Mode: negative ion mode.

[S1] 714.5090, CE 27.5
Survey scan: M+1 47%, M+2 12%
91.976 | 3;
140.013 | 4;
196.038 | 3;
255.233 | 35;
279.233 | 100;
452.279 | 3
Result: Head-group and chain ions give phosphatidylethanolamine: PE 16:0_18:2, C39H74NO8P, [M-H]-. Retention 571 s.
Peak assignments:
279.233: C18H31O2-
255.233: C16H31O2-

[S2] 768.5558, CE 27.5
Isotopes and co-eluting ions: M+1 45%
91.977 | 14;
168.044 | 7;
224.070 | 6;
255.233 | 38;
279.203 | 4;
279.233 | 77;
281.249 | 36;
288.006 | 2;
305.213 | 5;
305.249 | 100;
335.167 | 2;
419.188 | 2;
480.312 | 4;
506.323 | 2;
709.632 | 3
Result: Lipid PE 38:3 (C43H80NO8P, [M-H]-); chains and positions are not fixed. Retention 571 s.
Peak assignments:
305.249: C20H33O2-
305.213: C19H29O3-
281.249: C18H33O2-
279.233: C18H31O2-
255.233: C16H31O2-
224.070: C7H15NO5P-
168.044: C4H11NO4P-

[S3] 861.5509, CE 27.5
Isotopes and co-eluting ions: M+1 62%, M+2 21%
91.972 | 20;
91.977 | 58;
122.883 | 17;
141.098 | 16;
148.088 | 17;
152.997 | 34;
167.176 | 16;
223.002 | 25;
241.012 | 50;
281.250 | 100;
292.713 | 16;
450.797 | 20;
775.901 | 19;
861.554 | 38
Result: [M-H]- of PI 18:1_18:1, C45H83O13P (rule-based lipid annotation). Chain lengths come from the fragments; sn-positions and double-bond positions are open. Retention 571 s.
Peak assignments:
861.554: precursor
281.250: C18H33O2-
241.012: C6H10O8P-
223.002: C6H8O7P-
152.997: C3H6O5P-

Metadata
Organism or sample type: Mus musculus
Acquired on: Thermo Q Exactive Orbitrap
Study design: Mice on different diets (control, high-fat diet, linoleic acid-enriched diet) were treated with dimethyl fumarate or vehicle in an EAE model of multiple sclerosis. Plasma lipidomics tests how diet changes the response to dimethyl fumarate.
Sample: medium: high-fat diet; material: blood plasma; treatment: dimethyl fumarate; chromatography: Reversed phase; Thermo Acclaim C30 (150 x 2.1mm,3um); sample source: Plasma
Dataset: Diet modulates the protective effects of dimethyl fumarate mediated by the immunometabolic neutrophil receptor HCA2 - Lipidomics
